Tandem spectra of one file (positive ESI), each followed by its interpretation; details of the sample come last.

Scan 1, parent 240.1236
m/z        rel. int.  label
80.0500    22.7       C5H6N+
94.0673    19.8
106.0647   8.9        C7H8N+
108.0452   5.2        C6H6NO+
110.0591   8.1
120.0845   4.6
122.0588   5.2
124.0099   4.1
126.0561   32.5       C6H8NO2+
134.0975   5.1        C9H12N+
136.0774   4.6
136.1122   100.0      C9H14N+
137.1215   4.1
138.0547   29.9       C7H8NO2+
142.0228   4.3
148.1139   22.3
149.1129   4.8
152.0711   6.7        C8H10NO2+ (C4H8O2 lost)
164.1090   5.0
182.1173   35.2       C10H16NO2+ (C2H2O2 lost)
183.1216   8.5
194.1185   10.1       C11H16NO2+ (CH2O2 lost)
210.1510   5.3
ID: Ion C12H18NO4+, likely [M+H]+ of C12H17NO4; structure open. Class: Carboxylic acids and derivatives. Estimated probability 0.93. tR 4.1 min.
Ranked candidates for C12H17NO4 [M+H]+: 0.11 2-[2-(2-hydroxyacetyl)pyrrol-1-yl]-3-methylpentanoic acid, CCC(C)C(C(=O)O)n1cccc1C(=O)CO | 0.89 not listed

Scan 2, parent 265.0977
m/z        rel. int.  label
167.0607   8.2        C11H7N2+ (C5H6O2 lost)
185.0715   9.5        C11H9N2O+ (C5H4O lost)
206.0844   89.5       C14H10N2+•
207.0901   24.8
208.0962   3.8
219.0923   21.9       C15H11N2+ (CH2O2 lost)
220.0966   4.1
235.0872   8.5        C15H11N2O+ (CH2O lost)
247.0871   38.3       C16H11N2O+ (H2O lost)
248.0921   9.6
265.0977   100.0      C16H13N2O2+ (precursor)
ID: Ion formula C16H13N2O2+; adduct and structure open. Estimated probability 1.00. tR 3.9 min.

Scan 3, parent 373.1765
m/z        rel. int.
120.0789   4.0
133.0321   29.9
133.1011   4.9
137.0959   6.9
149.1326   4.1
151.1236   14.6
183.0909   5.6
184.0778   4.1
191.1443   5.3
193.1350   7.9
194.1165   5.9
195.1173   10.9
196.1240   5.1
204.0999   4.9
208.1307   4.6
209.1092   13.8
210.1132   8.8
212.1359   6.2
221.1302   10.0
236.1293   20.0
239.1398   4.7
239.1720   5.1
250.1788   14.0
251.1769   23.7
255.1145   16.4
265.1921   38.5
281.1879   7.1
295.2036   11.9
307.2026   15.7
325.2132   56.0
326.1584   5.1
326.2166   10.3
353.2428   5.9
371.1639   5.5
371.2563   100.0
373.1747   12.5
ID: Unknown. tR 4.0 min.

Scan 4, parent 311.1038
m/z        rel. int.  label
146.0605   2.8        C9H8NO+
154.0666   2.3
167.0612   2.0        C11H7N2+
185.0719   3.3        C11H9N2O+
195.0559   4.3        C12H7N2O+
206.0854   4.8
211.0867   10.7       C13H11N2O+
216.0732   2.6
219.0906   10.3
220.0988   5.6
221.1069   6.0
223.0877   3.8        C14H11N2O+ (C3H4O3 lost)
230.0825   2.5        C13H12NO3+ (C4H3NO lost)
231.0921   28.7       C16H11N2+ (CH4O4 lost)
232.0979   6.0
234.0790   6.8        C15H10N2O+•
235.0815   2.9
237.1038   3.0        C15H13N2O+ (C2H2O3 lost)
239.0819   8.6        C14H11N2O2+ (C3H4O2 lost)
247.0872   29.6       C16H11N2O+ (CH2O2 + H2O lost)
248.0926   9.9
249.1030   50.0       C16H13N2O+ (CH2O3 lost)
250.0744   2.5
250.1066   9.1
251.0817   6.1        C15H11N2O2+ (C2H4O2 lost)
265.0980   27.7       C16H13N2O2+ (CH2O2 lost)
266.1014   4.6
267.1132   10.6       C16H15N2O2+ (CO2 lost)
275.0828   43.4       C17H11N2O2+ (2 H2O lost)
276.0854   6.8
283.1082   8.1        C16H15N2O3+ (CO lost)
293.0925   9.0        C17H13N2O3+ (H2O lost)
294.0944   3.4
311.1031   100.0      C17H15N2O4+ (precursor)
ID: Ion C17H15N2O4+, likely [M+H]+ of C17H14N2O4; structure open. Estimated probability 0.97. tR 3.5 min.

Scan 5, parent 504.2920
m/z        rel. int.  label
164.1084   13.9       C10H14NO+
177.0554   4.1        C10H9O3+
180.0998   5.5
194.1191   9.9        C11H16NO2+
198.1095   4.0        C5H16N3O5+
212.1288   23.4       C11H18NO3+
216.1251   14.9
218.1189   4.3        C13H16NO2+
229.1550   28.5       C11H21N2O3+
230.1399   100.0      C11H20NO4+
231.1415   10.9
232.1399   4.5
241.1576   6.6
248.1511   14.8
261.1595   9.1        C15H21N2O2+
279.0774   5.1
291.1724   4.1
295.1638   5.2
309.1804   10.1
327.0997   4.3
337.1745   4.2
339.1923   9.7        C17H27N2O5+
340.1962   5.0
344.1767   5.1
355.1878   9.7        C17H27N2O6+
410.1871   4.1
420.2494   33.3       C22H34N3O5+ (CH8O4 lost)
421.2509   10.4
440.1974   4.8
450.2622   10.6       C23H36N3O6+ (3 H2O lost)
468.2713   31.1       C23H38N3O7+ (2 H2O lost)
469.2260   4.3
469.2784   8.6
486.2786   8.3
501.2449   7.9
502.2265   8.7
ID: Ion C23H42N3O9+, likely [M+H]+ of C23H41N3O9; structure open. Estimated probability 0.94. tR 3.5 min.

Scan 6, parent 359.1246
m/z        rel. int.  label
195.0564   8.6        C12H7N2O+
208.0643   4.3
209.0708   4.3        C13H9N2O+
213.0661   9.8        C12H9N2O2+
222.0796   9.1
225.0668   15.8       C13H9N2O2+
227.0820   4.6        C13H11N2O2+
235.0873   9.7        C15H11N2O+
237.0668   4.7        C14H9N2O2+
251.0818   28.1       C15H11N2O2+
252.0853   5.3
255.0757   4.8
263.0824   12.9       C16H11N2O2+ (C2H8O4 lost)
265.0626   5.6
281.0925   33.3       C16H13N2O3+ (C2H6O3 lost)
282.0968   7.2
291.0777   14.4       C17H11N2O3+ (CH8O3 lost)
299.1029   84.5       C16H15N2O4+ (C2H4O2 lost)
300.1073   14.2
309.0877   28.8       C17H13N2O4+ (CH6O2 lost)
327.0982   100.0      C17H15N2O5+ (CH4O lost)
328.1026   14.1
ID: Ion C18H19N2O6+, likely [M+H]+ of C18H18N2O6; structure open. Estimated probability 0.97. tR 4.0 min.

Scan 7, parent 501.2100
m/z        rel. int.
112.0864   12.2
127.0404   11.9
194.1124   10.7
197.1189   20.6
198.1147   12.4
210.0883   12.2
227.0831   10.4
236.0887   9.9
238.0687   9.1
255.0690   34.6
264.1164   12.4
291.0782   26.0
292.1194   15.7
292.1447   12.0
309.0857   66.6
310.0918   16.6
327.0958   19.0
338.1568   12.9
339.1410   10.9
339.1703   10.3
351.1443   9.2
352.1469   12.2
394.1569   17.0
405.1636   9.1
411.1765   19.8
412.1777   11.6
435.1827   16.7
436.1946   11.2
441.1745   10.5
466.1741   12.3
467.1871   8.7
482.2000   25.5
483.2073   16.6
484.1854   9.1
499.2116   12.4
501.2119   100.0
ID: Unassigned. tR 3.9 min.

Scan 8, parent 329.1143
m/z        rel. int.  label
149.0631   6.1
183.0537   6.7
185.0722   12.0       C11H9N2O+
195.0555   8.7        C12H7N2O+
195.0932   5.1        C13H11N2+
206.0854   6.8
207.0902   5.2
208.0978   4.9        C11H14NO3+
209.0706   6.4        C13H9N2O+
209.1085   11.4       C14H13N2+
210.0903   4.5
211.0513   10.2       C12H7N2O2+
213.0655   17.8       C12H9N2O2+
214.0688   6.7
219.0901   11.8       C12H13NO3+•
221.0728   9.4
222.0769   12.7       C11H12NO4+
223.0868   11.2       C14H11N2O+
227.0831   5.2        C13H11N2O2+
229.0631   5.9
235.0853   13.9       C12H13NO4+•
236.0912   7.3
237.1043   20.8
239.0812   8.7
246.0799   5.8
247.0875   20.3       C16H11N2O+ (CH6O4 lost)
251.0825   45.0       C15H11N2O2+ (C2H6O3 lost)
265.0977   97.1       C16H13N2O2+ (CH2O2 + H2O lost)
266.1024   17.3
275.0834   17.6
283.1076   64.6       C16H15N2O3+ (CH2O2 lost)
284.1134   13.4
293.0926   100.0      C17H13N2O3+ (2 H2O lost)
294.0954   12.8
311.1035   78.3       C17H15N2O4+ (H2O lost)
312.1062   13.4
ID: Ion C17H17N2O5+, likely [M+H]+ of C17H16N2O5; structure open. Class: Harmala alkaloids. Estimated probability 0.99. tR 4.2 min.
Ranked candidates for C17H16N2O5 [M+H]+: 0.17 O=C(O)c1cc2c([nH]c3ccccc32)c(C(=O)CCC(O)CO)n1 (in silico) | 0.83 not listed

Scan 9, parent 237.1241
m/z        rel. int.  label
84.0826    6.2
94.0658    6.8        C6H8N+
120.0825   7.4
126.0559   8.9        C6H8NO2+
132.0815   8.9        C9H10N+
133.0891   8.4
143.0730   7.6
146.0958   9.2
147.0970   5.0
148.0738   6.7
148.1123   100.0      C10H14N+ (C2H3NO3 lost)
149.1142   4.8
158.0963   10.5       C11H12N+ (CH5NO3 lost)
160.1010   5.8
163.1217   5.8
175.1225   19.0       C11H15N2+ (CH2O3 lost)
ID: Ion formula C12H17N2O3+; adduct and structure open. Estimated probability 0.99. tR 3.5 min.

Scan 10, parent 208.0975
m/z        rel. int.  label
79.0544    28.3       C6H7+
80.0508    18.8
95.0497    5.7        C6H7O+
104.0503   6.4        C7H6N+
105.0573   29.6       C7H7N+•
106.0652   98.4       C7H8N+
107.0704   5.1
108.0449   88.4       C6H6NO+
109.0488   5.6
122.0618   7.0
123.0672   4.5
134.0605   100.0      C8H8NO+ (C3H6O2 lost)
135.0622   8.8
136.0769   8.2        C8H10NO+ (C3H4O2 lost)
152.0713   12.6       C8H10NO2+ (C3H4O lost)
164.1091   7.9
ID: Ion formula C11H14NO3+; adduct and structure open. Estimated probability 1.00. tR 3.6 min.

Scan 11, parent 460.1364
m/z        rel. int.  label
215.0833   4.5
227.0823   7.6        C13H11N2O2+
229.0610   4.8        C12H9N2O3+
237.0672   8.8        C14H9N2O2+
251.0809   5.1
255.0781   11.2
263.0823   9.5        C16H11N2O2+
279.0771   6.1        C16H11N2O3+
281.0920   15.5       C16H13N2O3+
291.0764   23.9       C17H11N2O3+
292.0785   5.2
299.1033   18.5       C16H15N2O4+
309.0885   100.0      C17H13N2O4+
310.0927   21.6
311.0953   5.4
327.0977   28.6       C17H15N2O5+
328.1012   5.4
442.1260   20.0       C21H20N3O8+ (H2O lost)
443.1264   5.0
ID: Ion C21H22N3O9+, likely [M+H]+ of C21H21N3O9; structure open. Class: Carboxylic acids and derivatives. Estimated probability 0.92. tR 4.3 min.

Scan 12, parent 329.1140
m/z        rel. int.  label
155.0611   4.1        C10H7N2+
192.0794   4.5
195.0565   8.1        C12H7N2O+
206.0848   8.2
209.0703   7.0
209.1096   11.7
211.0506   8.6        C12H7N2O2+
213.0667   17.2       C12H9N2O2+
219.0923   15.5       C15H11N2+
220.0941   5.0
221.0705   8.4
222.0806   9.8
223.0858   11.2
229.0637   10.7
235.0874   15.5       C15H11N2O+ (C2H6O4 lost)
236.0946   4.1
237.1031   16.0       C15H13N2O+ (C2H4O4 lost)
247.0875   15.9       C16H11N2O+ (CH6O4 lost)
248.0910   4.0
251.0824   37.9       C15H11N2O2+ (C2H6O3 lost)
252.0850   5.2
255.1125   5.2        C15H15N2O2+ (C2H2O3 lost)
265.0976   98.5       C16H13N2O2+ (CH2O2 + H2O lost)
266.1018   14.7
275.0822   10.5       C17H11N2O2+ (3 H2O lost)
283.1094   66.7       C16H15N2O3+ (CH2O2 lost)
284.1113   8.1
284.1420   4.3
293.0924   100.0      C17H13N2O3+ (2 H2O lost)
294.0971   14.1
311.1032   76.8       C17H15N2O4+ (H2O lost)
312.1067   9.7
ID: Ion C17H17N2O5+, likely [M+H]+ of C17H16N2O5; structure open. Class: Harmala alkaloids. Estimated probability 0.99. tR 4.3 min.
Ranked candidates for C17H16N2O5 [M+H]+: 0.17 O=C(O)c1cc2c([nH]c3ccccc32)c(C(=O)CCC(O)CO)n1 (in silico) | 0.83 not listed

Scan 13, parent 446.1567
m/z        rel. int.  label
227.0829   12.0       C13H11N2O2+
237.0655   6.8
251.0827   6.4        C15H11N2O2+
255.0764   14.6       C14H11N2O3+
263.0826   13.0       C16H11N2O2+
265.0617   4.5        C15H9N2O3+
279.0763   4.7        C16H11N2O3+
281.0927   20.1       C16H13N2O3+
282.0966   4.9
291.0764   29.7
292.0798   6.4
299.1032   23.5       C16H15N2O4+
300.1048   4.8
309.0872   100.0      C17H13N2O4+
310.0912   19.9
327.0989   32.2       C17H15N2O5+
328.1002   7.2
356.1245   4.2        C18H18N3O5+ (C3H6O3 lost)
382.1422   4.1
410.1347   8.2        C21H20N3O6+ (2 H2O lost)
428.1456   21.5       C21H22N3O7+ (H2O lost)
429.1500   6.4
446.1569   8.0        C21H24N3O8+ (precursor)
ID: Ion C21H24N3O8+, likely [M+H]+ of C21H23N3O8; structure open. Class: Harmala alkaloids. Estimated probability 0.97. tR 4.3 min.
Ranked candidates for C21H23N3O8 [M+H]+: 0.12 CC(O)C(NC(=O)c1cc2c([nH]c3ccccc32)c(C(=O)CC(O)C(O)CO)n1)C(=O)O (in silico) | 0.88 not listed

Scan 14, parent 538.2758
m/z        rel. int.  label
120.0826   8.9
132.0823   7.1
194.1198   8.5
198.0911   21.4       C13H12NO+
210.0928   7.1        C14H12NO+
212.1295   12.8       C11H18NO3+
216.1241   9.9        C10H18NO4+
228.1028   16.2       C14H14NO2+
229.1555   33.3       C11H21N2O3+
230.1395   32.7       C11H20NO4+
246.1118   24.2
263.1404   11.0       C14H19N2O3+
264.1243   100.0      C14H18NO4+
265.1280   14.0
266.1294   6.9
271.0623   8.3
282.1314   10.4
295.1431   20.1       C15H21NO5+•
296.1437   7.8
307.1652   6.8        C16H23N2O4+
309.1816   6.9        C16H25N2O4+
325.1573   7.9
343.1645   31.1       C16H25NO7+•
355.1870   10.7       C17H27N2O6+
373.1797   8.4
376.2230   9.6
454.2340   89.7       C25H32N3O5+ (CH8O4 lost)
455.2375   22.9
456.2489   8.3
484.2464   20.9       C26H34N3O6+ (3 H2O lost)
485.2479   7.5
502.2555   80.5       C26H36N3O7+ (2 H2O lost)
503.2595   24.6
520.2664   14.2       C26H38N3O8+ (H2O lost)
536.2233   8.0
538.2714   14.9       C26H40N3O9+ (precursor)
ID: Ion C26H40N3O9+, likely [M+H]+ of C26H39N3O9; structure open. Estimated probability 0.95. tR 3.9 min.

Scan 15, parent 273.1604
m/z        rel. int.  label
130.0652   24.9       C9H8N+
137.0240   10.0
143.0737   9.3
144.0807   84.5       C10H10N+
145.0851   8.2
146.0606   8.7        C9H8NO+
154.0654   21.6       C11H8N+
155.0701   7.0
156.0806   34.4       C11H10N+
157.0867   10.2
158.0961   10.7       C11H12N+
167.0730   7.6
168.0817   100.0      C12H10N+
169.0853   17.3
170.0976   8.5        C12H12N+
181.0874   16.5
182.0662   6.1
182.0960   13.1       C13H12N+ (C3H9NO2 lost)
195.1044   5.6
196.0779   11.9
196.1122   59.5       C14H14N+ (C2H7NO2 lost)
197.0595   12.5
197.1169   8.1
198.1262   10.7
200.0715   10.4       C12H10NO2+ (C4H11N lost)
200.1438   49.6       C14H18N+ (C2H3NO2 lost)
210.1281   14.6       C15H16N+ (CH5NO2 lost)
213.0782   16.5       C13H11NO2+•
214.0859   17.8       C13H12NO2+ (C3H9N lost)
214.1239   6.1        C14H16NO+ (C2H5NO lost)
215.0711   10.5
225.0533   14.1
238.1254   6.5
253.0491   5.9
256.1341   37.6       C16H18NO2+ (NH3 lost)
271.0609   35.3
ID: Ion C16H21N2O2+, likely [M+H]+ of C16H20N2O2; structure open. Estimated probability 0.99. tR 4.1 min.
Ranked candidates for C16H20N2O2 [M+H]+: 0.25 CC(C)CC1NC(C(=O)O)Cc2c1[nH]c1ccccc21 | 0.06 CCCCC1NC(C(=O)O)Cc2c1[nH]c1ccccc21 | 0.04 CC(C)=CCc1[nH]c2ccccc2c1CC(N)C(=O)O | 0.65 not listed

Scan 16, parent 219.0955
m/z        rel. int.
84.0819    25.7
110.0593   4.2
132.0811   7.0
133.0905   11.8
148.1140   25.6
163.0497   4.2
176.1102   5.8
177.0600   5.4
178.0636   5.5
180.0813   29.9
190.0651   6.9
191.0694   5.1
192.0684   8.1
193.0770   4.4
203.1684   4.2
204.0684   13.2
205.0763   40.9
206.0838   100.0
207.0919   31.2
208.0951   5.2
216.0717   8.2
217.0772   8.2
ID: Unassigned. tR 4.2 min.

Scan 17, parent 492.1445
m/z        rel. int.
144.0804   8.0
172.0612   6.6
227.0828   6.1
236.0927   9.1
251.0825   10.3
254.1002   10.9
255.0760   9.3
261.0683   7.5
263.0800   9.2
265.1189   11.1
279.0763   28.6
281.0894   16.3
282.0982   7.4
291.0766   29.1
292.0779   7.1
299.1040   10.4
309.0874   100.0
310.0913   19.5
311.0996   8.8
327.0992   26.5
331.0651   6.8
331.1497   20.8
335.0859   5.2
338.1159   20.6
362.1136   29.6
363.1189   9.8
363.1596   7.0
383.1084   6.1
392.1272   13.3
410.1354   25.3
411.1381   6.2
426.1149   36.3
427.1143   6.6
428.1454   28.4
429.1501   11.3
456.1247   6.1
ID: No annotation. tR 4.1 min.

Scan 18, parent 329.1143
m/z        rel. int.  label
155.0594   4.4
168.0700   4.3
169.0737   5.2
182.0955   4.3
183.0577   6.4
195.0562   11.6       C12H7N2O+
206.0830   8.9
208.1004   6.0
209.0726   6.5
209.1081   10.1       C14H13N2+
211.0523   9.5
213.0685   14.8
219.0924   10.8       C15H11N2+
221.0719   13.1       C14H9N2O+
222.0798   12.8       C14H10N2O+•
223.0869   11.7       C14H11N2O+
229.0622   6.4        C12H9N2O3+
235.0853   9.6
236.0930   4.9        C12H14NO4+ (C5H3NO lost)
237.1020   12.0       C15H13N2O+ (C2H4O4 lost)
239.0840   6.3
246.0801   5.5
247.0859   21.5
248.0933   8.6        C13H14NO4+ (C4H3NO lost)
251.0808   30.9
265.0974   100.0      C16H13N2O2+ (CH2O2 + H2O lost)
266.1003   17.0
275.0797   10.8       C14H13NO5+•
283.1085   68.8       C16H15N2O3+ (CH2O2 lost)
284.1117   11.3
291.0764   7.0
293.0934   89.3       C17H13N2O3+ (2 H2O lost)
294.0938   13.8
299.1035   7.3        C16H15N2O4+ (CH2O lost)
311.1029   79.0       C17H15N2O4+ (H2O lost)
312.1067   13.6
ID: Ion C17H17N2O5+, likely [M+H]+ of C17H16N2O5; structure open. Estimated probability 0.99. tR 4.2 min.
Ranked candidates for C17H16N2O5 [M+H]+: 0.17 O=C(O)c1cc2c([nH]c3ccccc32)c(C(=O)CCC(O)CO)n1 (in silico) | 0.83 not listed

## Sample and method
Source given for the study: food metagenome
Acquired on: maXis
Material: food and beverage
Extract: ethanol
Method: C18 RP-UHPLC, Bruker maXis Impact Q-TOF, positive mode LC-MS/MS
Data set: Global Foodomics dataset 3500
